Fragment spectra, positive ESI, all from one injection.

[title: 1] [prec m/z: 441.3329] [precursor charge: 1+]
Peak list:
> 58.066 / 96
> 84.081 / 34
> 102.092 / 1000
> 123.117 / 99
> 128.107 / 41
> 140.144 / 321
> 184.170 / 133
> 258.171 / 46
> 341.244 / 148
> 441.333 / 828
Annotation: Likely formula C24H44N2O5 ([M+H]+, ion C24H45N2O5+). Class: Piperidines. Retention 48 s. Collision energy 27.5.
Chance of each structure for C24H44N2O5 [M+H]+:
0.12 CC1(C)CC(OC(=O)CCC(=O)OC2CC(C)(C)N(CCO)C(C)(C)C2)CC(C)(C)N1 (in silico)
0.88 not listed
Annotated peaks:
58.066 C3H8N+
102.092 C5H12NO+
123.117 C9H15+
128.107 C7H14NO+
140.144 C9H18N+
184.170 C11H22NO+
258.171 C13H24NO4+
341.244 C18H33N2O4+
441.333 C24H45N2O5+ (precursor)

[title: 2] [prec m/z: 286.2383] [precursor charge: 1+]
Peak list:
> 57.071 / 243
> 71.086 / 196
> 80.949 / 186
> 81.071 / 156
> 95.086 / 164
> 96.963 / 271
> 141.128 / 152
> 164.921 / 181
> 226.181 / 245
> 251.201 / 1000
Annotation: Ion formula C16H32NO3+; adduct and structure open. Retention 42 s. Collision energy 27.5.
Annotated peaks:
57.071 C4H9+
71.086 C5H11+
81.071 C6H9+
95.086 C7H11+
141.128 C9H17O+
226.181 C13H24NO2+ (loss of C3H8O)
251.201 C16H27O2+ (loss of H2O + NH3)

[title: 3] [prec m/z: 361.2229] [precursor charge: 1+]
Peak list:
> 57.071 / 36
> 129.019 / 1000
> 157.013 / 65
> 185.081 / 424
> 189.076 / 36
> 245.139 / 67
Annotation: Putatively Tributyl citrate (C18H32O7, [M+H]+): C(C(=O)OCCCC)C(O)(CC(=O)OCCCC)C(=O)OCCCC A positional isomer or stereoisomer could give the same spectrum. Belongs to Organic acids and derivatives / Carboxylic acids and derivatives. Retention 33 s. Collision energy 27.5.
Annotated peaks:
57.071 C4H9+ (piece *CCCC)
129.019 C5H5O4+
157.013 C6H5O5+
185.081 C9H13O4+

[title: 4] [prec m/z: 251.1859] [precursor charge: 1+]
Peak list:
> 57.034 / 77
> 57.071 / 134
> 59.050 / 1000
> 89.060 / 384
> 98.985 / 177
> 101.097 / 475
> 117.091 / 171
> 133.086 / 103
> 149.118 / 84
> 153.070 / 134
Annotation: Likely formula C12H26O5 ([M+H]+, ion C12H27O5+). Retention 35 s. Collision energy 27.5.
Annotated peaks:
57.034 C3H5O+
57.071 C4H9+
59.050 C3H7O+
89.060 C4H9O2+
101.097 C6H13O+
117.091 C6H13O2+
133.086 C6H13O3+
149.118 C7H17O3+

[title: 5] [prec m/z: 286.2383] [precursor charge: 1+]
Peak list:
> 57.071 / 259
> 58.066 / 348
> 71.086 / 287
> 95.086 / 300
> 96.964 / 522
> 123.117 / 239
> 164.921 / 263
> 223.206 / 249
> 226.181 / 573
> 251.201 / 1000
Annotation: Ion formula C16H32NO3+; adduct and structure open. Retention 20 s. Collision energy 27.5.
Annotated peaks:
57.071 C4H9+
71.086 C5H11+
95.086 C7H11+
123.117 C9H15+
223.206 C15H27O+ (loss of CH5NO2)
226.181 C13H24NO2+ (loss of C3H8O)
251.201 C16H27O2+ (loss of H2O + NH3)

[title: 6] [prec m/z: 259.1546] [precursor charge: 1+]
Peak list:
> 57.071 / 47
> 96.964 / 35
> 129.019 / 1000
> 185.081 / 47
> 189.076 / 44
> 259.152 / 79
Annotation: Likely formula C13H22O5 ([M+H]+, ion C13H23O5+). Class: Keto acids and derivatives. Retention 15 s. Collision energy 27.5.
Chance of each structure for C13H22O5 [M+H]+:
0.07 bis(2-methylpropyl) 3-oxopentanedioate, CC(C)COC(=O)CC(=O)CC(=O)OCC(C)C
0.07 dibutyl 3-oxopentanedioate, CCCCOC(=O)CC(=O)CC(=O)OCCCC
0.06 dibutyl 2-acetylpropanedioate, CCCCOC(=O)C(C(C)=O)C(=O)OCCCC
0.05 bis(2-methylpropyl) 2-acetylpropanedioate, CC(=O)C(C(=O)OCC(C)C)C(=O)OCC(C)C
0.75 not listed
Annotated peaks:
57.071 C4H9+
129.019 C5H5O4+
185.081 C9H13O4+ (loss of C4H10O)
189.076 C8H13O5+ (loss of C5H10)
259.152 C13H23O5+ (precursor)

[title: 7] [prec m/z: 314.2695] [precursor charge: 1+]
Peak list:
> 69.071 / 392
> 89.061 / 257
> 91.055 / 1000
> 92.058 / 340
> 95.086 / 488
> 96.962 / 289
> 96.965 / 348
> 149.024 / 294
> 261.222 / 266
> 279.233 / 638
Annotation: Ion formula C18H36NO3+; adduct and structure open. Retention 20 s. Collision energy 27.5.
Annotated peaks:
69.071 C5H9+
91.055 C7H7+
95.086 C7H11+
261.222 C18H29O+ (loss of 2 H2O + NH3)
279.233 C18H31O2+ (loss of H2O + NH3)

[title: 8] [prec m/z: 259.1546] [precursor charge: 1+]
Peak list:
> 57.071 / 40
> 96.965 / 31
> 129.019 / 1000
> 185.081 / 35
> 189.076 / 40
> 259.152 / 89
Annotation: Likely formula C13H22O5 ([M+H]+, ion C13H23O5+). Class: Keto acids and derivatives. Retention 26 s. Collision energy 27.5.
Chance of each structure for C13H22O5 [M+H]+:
0.07 bis(2-methylpropyl) 3-oxopentanedioate, CC(C)COC(=O)CC(=O)CC(=O)OCC(C)C
0.07 dibutyl 3-oxopentanedioate, CCCCOC(=O)CC(=O)CC(=O)OCCCC
0.06 dibutyl 2-acetylpropanedioate, CCCCOC(=O)C(C(C)=O)C(=O)OCCCC
0.05 bis(2-methylpropyl) 2-acetylpropanedioate, CC(=O)C(C(=O)OCC(C)C)C(=O)OCC(C)C
0.75 not listed
Annotated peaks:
129.019 C5H5O4+
189.076 C8H13O5+ (loss of C5H10)
259.152 C13H23O5+ (precursor)

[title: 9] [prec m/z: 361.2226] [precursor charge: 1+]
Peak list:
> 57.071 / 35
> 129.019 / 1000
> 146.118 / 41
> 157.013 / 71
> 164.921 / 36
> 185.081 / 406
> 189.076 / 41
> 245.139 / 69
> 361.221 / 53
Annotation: Tributyl citrate, C18H32O7, [M+H]+, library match (level 2). SMILES CCCCOC(=O)CC(O)(CC(=O)OCCCC)C(=O)OCCCC No standard was run, so an isomer is possible. Compound class: Carboxylic acids and derivatives. Retention 54 s. Collision energy 27.5.
Annotated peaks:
57.071 C4H9+ (piece *CCCC)
129.019 C5H5O4+
157.013 C6H5O5+
185.081 C9H13O4+
361.221 C18H33O7+ (precursor)

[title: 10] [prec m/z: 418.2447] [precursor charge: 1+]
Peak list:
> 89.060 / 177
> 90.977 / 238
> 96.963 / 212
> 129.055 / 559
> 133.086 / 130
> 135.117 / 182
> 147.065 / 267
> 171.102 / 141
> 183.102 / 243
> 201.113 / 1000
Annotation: Ion formula C20H36NO8+; adduct and structure open. Retention 31 s. Collision energy 27.5.
Annotated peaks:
89.060 C4H9O2+
129.055 C6H9O3+
133.086 C6H13O3+
135.117 C10H15+
147.065 C6H11O4+
171.102 C9H15O3+
183.102 C10H15O3+
201.113 C10H17O4+

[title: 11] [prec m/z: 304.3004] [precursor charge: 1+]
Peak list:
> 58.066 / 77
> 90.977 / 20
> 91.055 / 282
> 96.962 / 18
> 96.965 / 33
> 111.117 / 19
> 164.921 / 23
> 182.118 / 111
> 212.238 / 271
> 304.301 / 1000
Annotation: [M]+ of C21H38N: Benzododecinium, CCCCCCCCCCCC[N+](C)(C)Cc1ccccc1, or an isomer much like it. Class: Benzene and substituted derivatives. Retention 15 s. Collision energy 27.5.
Chance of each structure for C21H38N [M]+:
0.98 Benzododecinium, CCCCCCCCCCCC[N+](C)(C)Cc1ccccc1
0.02 not listed
Annotated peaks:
58.066 C3H8N+
91.055 C7H7+
111.117 C8H15+
212.238 C14H30N+ (loss of C7H8)
304.301 C21H38N+ (precursor)

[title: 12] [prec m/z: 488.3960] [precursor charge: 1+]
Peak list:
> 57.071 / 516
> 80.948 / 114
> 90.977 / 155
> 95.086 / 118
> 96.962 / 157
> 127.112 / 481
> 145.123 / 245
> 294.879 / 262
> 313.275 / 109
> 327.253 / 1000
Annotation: Tentative composition C27H54NO6+. Retention 17 s. Collision energy 27.5.
Annotated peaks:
57.071 C4H9+
95.086 C7H11+
127.112 C8H15O+
145.123 C8H17O2+
313.275 C19H37O3+
327.253 C19H35O4+

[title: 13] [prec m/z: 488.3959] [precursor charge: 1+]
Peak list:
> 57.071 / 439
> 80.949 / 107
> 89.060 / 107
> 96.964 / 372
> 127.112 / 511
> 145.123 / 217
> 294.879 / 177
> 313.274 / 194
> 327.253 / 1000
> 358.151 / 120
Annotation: Tentative composition C27H54NO6+. Retention 39 s. Collision energy 27.5.
Annotated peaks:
57.071 C4H9+
127.112 C8H15O+
145.123 C8H17O2+
313.274 C19H37O3+
327.253 C19H35O4+

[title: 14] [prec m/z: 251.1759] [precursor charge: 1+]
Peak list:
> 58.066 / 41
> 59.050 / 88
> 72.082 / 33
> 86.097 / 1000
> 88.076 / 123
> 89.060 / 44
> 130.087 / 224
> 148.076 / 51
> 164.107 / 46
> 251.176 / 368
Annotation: Neutral formula C14H22N2O2 ([M+H]+); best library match Lidocaine-N-Oxide, SMILES N(C(=O)C[N+]([O-])(CC)CC)c1c(C)cccc1C. Compound class: Organic acids and derivatives / Carboxylic acids and derivatives. Retention 59 s. Collision energy 27.5.
Annotated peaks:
58.066 C3H8N+
72.082 C4H10N+
86.097 C5H12N+
88.076 C4H10NO+ (piece *[N+]([O-])(CC)CC)
130.087 C6H12NO2+ (piece *C(=O)C[N+]([O-])(CC)CC)
148.076 C9H10NO+ (piece *C(=O)Nc1c(C)cccc1C)
164.107 C10H14NO+ (piece *CC(=O)Nc1c(C)cccc1C)
251.176 C14H23N2O2+ (precursor)

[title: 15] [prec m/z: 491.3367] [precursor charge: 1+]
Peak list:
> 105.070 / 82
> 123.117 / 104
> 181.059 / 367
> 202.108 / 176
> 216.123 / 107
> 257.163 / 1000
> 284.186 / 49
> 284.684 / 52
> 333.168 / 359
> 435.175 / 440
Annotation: Ion formula C28H44N4NaO2+; adduct and structure open. This ion alone may not settle the call. Retention 59 s. Collision energy 27.5.
Annotated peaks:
105.070 C8H9+
123.117 C9H15+
202.108 C10H15N2NaO+•
216.123 C11H17N2NaO+•
257.163 C14H22N2NaO+

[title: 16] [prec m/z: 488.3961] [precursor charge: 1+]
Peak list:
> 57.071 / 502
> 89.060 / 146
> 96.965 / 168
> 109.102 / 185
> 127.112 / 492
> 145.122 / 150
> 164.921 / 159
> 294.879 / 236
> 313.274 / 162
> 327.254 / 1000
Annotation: Tentative composition C27H54NO6+. Retention 7 s. Collision energy 27.5.
Annotated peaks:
57.071 C4H9+
109.102 C8H13+
127.112 C8H15O+
145.122 C8H17O2+
313.274 C19H37O3+
327.254 C19H35O4+

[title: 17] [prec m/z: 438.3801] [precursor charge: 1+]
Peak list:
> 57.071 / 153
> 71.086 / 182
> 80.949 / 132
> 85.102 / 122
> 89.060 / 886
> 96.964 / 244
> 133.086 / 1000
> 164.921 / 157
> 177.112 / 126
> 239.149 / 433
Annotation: Likely formula C23H48O6 ([M+NH4]+, ion C23H52NO6+). Class: Organooxygen compounds. Retention 18 s. Collision energy 27.5.
Chance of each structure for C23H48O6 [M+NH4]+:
0.30 2-[2-[2-[2-(2-tridecoxyethoxy)ethoxy]ethoxy]ethoxy]ethanol, CCCCCCCCCCCCCOCCOCCOCCOCCOCCO
0.07 CCCCCCCCCCCC(C)OCCOCCOCCOCCOCCO (in silico)
0.63 not listed
Annotated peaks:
57.071 C4H9+
71.086 C5H11+
85.102 C6H13+
239.149 C10H23O6+

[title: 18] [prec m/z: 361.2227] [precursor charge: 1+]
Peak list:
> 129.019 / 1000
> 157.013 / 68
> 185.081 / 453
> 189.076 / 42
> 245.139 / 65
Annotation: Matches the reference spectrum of Tributyl citrate. Formula C18H32O7, ion [M+H]+, structure CCCCOC(=O)CC(O)(CC(=O)OCCCC)C(=O)OCCCC. (Organic acids and derivatives / Carboxylic acids and derivatives). Retention 12 s. Collision energy 27.5.
Annotated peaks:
129.019 C5H5O4+
157.013 C6H5O5+
185.081 C9H13O4+

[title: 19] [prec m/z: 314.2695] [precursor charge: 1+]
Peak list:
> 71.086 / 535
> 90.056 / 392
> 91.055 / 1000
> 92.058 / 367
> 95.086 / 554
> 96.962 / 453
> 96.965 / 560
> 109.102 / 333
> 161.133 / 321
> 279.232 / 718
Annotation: Ion formula C18H36NO3+; adduct and structure open. Retention 43 s. Collision energy 27.5.
Annotated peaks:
71.086 C5H11+
90.056 C3H8NO2+
91.055 C7H7+
95.086 C7H11+
109.102 C8H13+
161.133 C12H17+
279.232 C18H31O2+ (loss of H2O + NH3)

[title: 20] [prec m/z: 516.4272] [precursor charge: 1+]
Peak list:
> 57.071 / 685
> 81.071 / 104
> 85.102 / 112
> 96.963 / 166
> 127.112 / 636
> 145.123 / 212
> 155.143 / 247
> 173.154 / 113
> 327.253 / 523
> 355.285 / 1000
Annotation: Likely formula C29H54O6 ([M+NH4]+, ion C29H58NO6+). Class: Glycerolipids. Retention 24 s. Collision energy 27.5.
Annotated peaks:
57.071 C4H9+
81.071 C6H9+
85.102 C6H13+
127.112 C8H15O+
145.123 C8H17O2+
155.143 C10H19O+
173.154 C10H21O2+
327.253 C19H35O4+
355.285 C21H39O4+

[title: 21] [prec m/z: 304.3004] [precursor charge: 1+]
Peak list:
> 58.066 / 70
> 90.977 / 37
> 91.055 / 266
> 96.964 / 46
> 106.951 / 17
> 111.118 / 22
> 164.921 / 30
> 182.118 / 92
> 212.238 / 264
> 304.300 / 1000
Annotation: [M]+ of C21H38N: Benzododecinium, CCCCCCCCCCCC[N+](C)(C)Cc1ccccc1, or an isomer much like it. Class: Benzene and substituted derivatives. Retention 36 s. Collision energy 27.5.
Chance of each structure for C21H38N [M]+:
0.97 Benzododecinium, CCCCCCCCCCCC[N+](C)(C)Cc1ccccc1
0.03 not listed
Annotated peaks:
58.066 C3H8N+
91.055 C7H7+
111.118 C8H15+
212.238 C14H30N+ (loss of C7H8)
304.300 C21H38N+ (precursor)

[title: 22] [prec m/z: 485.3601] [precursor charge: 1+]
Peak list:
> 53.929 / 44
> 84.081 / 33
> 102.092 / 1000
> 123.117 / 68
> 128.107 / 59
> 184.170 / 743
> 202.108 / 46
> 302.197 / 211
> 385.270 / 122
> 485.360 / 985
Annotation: Likely formula C26H48N2O6 ([M+H]+, ion C26H49N2O6+). Class: Piperidines. Retention 57 s. Collision energy 27.5.
Chance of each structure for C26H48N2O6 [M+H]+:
0.49 CC1(C)CC(OC(=O)CCC(=O)OC2CC(C)(C)N(CCO)C(C)(C)C2)CC(C)(C)N1CCO
0.05 CCON1C(C)(C)CC(OC(=O)CCC(=O)OC2CC(C)(C)N(OCC)C(C)(C)C2)CC1(C)C
0.46 not listed
Annotated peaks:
102.092 C5H12NO+
123.117 C9H15+
128.107 C7H14NO+
184.170 C11H22NO+
202.108 C9H16NO4+
302.197 C15H28NO5+
385.270 C20H37N2O5+
485.360 C26H49N2O6+ (precursor)

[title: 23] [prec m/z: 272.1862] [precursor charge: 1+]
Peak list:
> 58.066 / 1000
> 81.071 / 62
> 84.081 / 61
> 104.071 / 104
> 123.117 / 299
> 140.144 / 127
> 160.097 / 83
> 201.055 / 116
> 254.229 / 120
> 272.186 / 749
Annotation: Likely formula C14H25NO4 ([M+H]+, ion C14H26NO4+). Class: Fatty Acyls. Retention 58 s. Collision energy 27.5.
Chance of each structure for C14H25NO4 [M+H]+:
0.25 COC(=O)CCC(=O)OC1CC(C)(C)NC(C)(C)C1
0.23 CC1(C)CC(OC(=O)CCCC(=O)O)CC(C)(C)N1
0.04 CC(CC(=O)OC1CC(C)(C)NC(C)(C)C1)C(=O)O
0.48 not listed
Annotated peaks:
58.066 C3H8N+
81.071 C6H9+
84.081 C5H10N+
104.071 C4H10NO2+
123.117 C9H15+
140.144 C9H18N+
160.097 C7H14NO3+
272.186 C14H26NO4+ (precursor)

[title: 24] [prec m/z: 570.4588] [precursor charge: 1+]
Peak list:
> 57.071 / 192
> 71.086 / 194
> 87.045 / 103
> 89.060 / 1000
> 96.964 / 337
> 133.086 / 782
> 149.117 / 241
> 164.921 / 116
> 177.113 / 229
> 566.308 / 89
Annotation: Likely formula C29H60O9 ([M+NH4]+, ion C29H64NO9+). Class: Organooxygen compounds. Retention 41 s. Collision energy 27.5.
Chance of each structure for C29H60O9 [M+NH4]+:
0.13 CCCCCCCCCCCCCOCCOCCOCCOCCOCCOCCOCCOCCO
0.10 CCCCCCCCCCCC(C)OCCOCCOCCOCCOCCOCCOCCOCCO
0.05 CCCCCCCCCCOCCOCCOCCOCCOCCOCCOCCOCCOC(C)C
0.03 CC(C)CCCCCCCCCCOCCOCCOCCOCCOCCOCCOCCOCCO
0.69 not listed
Annotated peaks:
57.071 C4H9+
71.086 C5H11+
87.045 C4H7O2+
89.060 C4H9O2+
133.086 C6H13O3+
149.117 C7H17O3+
177.113 C8H17O4+

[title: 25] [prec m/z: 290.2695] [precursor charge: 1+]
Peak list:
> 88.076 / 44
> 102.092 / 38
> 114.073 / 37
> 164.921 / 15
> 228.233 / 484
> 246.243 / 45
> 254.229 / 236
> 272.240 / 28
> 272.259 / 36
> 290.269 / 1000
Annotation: Ion formula C16H36NO3+; adduct and structure open. Retention 57 s. Collision energy 27.5.
Chance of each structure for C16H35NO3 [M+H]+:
0.18 2-[decyl-[2-(2-hydroxyethoxy)ethyl]amino]ethanol, CCCCCCCCCCN(CCO)CCOCCO
0.82 not listed
Annotated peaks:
88.076 C4H10NO+
102.092 C5H12NO+
228.233 C14H30NO+ (loss of C2H6O2)
246.243 C14H32NO2+ (loss of C2H4O)
272.259 C16H34NO2+ (loss of H2O)
290.269 C16H36NO3+ (precursor)

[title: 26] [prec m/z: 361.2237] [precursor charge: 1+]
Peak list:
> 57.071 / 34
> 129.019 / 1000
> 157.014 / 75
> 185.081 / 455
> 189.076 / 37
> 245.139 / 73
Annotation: Neutral formula C18H32O7 ([M+H]+); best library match Tributyl citrate, SMILES C(=O)(CC(O)(CC(=O)OCCCC)C(=O)OCCCC)OCCCC. Isomers are not excluded. Compound class: Organic acids and derivatives / Carboxylic acids and derivatives. Retention 1 s. Collision energy 27.5.
Annotated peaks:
57.071 C4H9+ (piece *CCCC)
129.019 C5H5O4+
157.014 C6H5O5+
185.081 C9H13O4+

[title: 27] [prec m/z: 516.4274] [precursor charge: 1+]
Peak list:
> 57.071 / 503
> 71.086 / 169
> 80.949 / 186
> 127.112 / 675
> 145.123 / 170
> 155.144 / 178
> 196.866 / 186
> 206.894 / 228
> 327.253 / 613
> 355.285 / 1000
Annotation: Likely formula C29H54O6 ([M+NH4]+, ion C29H58NO6+). Class: Glycerolipids. Retention 45 s. Collision energy 27.5.
Annotated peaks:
57.071 C4H9+
71.086 C5H11+
127.112 C8H15O+
145.123 C8H17O2+
155.144 C10H19O+
327.253 C19H35O4+
355.285 C21H39O4+

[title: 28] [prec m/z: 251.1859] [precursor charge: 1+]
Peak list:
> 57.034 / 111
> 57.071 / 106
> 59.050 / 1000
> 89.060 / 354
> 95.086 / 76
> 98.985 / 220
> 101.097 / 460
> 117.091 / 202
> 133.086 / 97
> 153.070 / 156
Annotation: Likely formula C12H26O5 ([M+H]+, ion C12H27O5+). Retention 25 s. Collision energy 27.5.
Annotated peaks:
57.034 C3H5O+
57.071 C4H9+
59.050 C3H7O+
89.060 C4H9O2+
95.086 C7H11+
101.097 C6H13O+
117.091 C6H13O2+
133.086 C6H13O3+

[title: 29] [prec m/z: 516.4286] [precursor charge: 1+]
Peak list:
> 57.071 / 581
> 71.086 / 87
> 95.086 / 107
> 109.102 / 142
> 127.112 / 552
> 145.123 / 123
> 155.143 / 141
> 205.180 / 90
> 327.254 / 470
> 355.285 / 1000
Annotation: Likely formula C29H54O6 ([M+NH4]+, ion C29H58NO6+). Class: Glycerolipids. Retention 3 s. Collision energy 27.5.
Annotated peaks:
57.071 C4H9+
71.086 C5H11+
95.086 C7H11+
109.102 C8H13+
127.112 C8H15O+
145.123 C8H17O2+
155.143 C10H19O+
205.180 C11H25O3+
327.254 C19H35O4+
355.285 C21H39O4+

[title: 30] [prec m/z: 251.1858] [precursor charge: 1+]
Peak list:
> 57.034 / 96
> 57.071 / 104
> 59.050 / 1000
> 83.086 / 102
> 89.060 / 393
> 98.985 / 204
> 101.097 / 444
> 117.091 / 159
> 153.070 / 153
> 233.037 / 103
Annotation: Likely formula C12H26O5 ([M+H]+, ion C12H27O5+). Retention 14 s. Collision energy 27.5.
Annotated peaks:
57.034 C3H5O+
57.071 C4H9+
59.050 C3H7O+
83.086 C6H11+
89.060 C4H9O2+
101.097 C6H13O+
117.091 C6H13O2+

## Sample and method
Organism: Homo sapiens
Acquired on: Thermo Q Exactive Orbitrap
Preparation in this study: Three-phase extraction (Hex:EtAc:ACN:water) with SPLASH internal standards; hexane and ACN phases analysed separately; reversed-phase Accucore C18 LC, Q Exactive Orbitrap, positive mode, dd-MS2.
Sample: extract: acetonitrile phase (polar lipids); clinical group: healthy; material: adipose tissue; sample source: Gluteal WAT; chromatography: Reversed phase; Thermo Accucore C18 (150 x 2.1mm,2.6um)
Study: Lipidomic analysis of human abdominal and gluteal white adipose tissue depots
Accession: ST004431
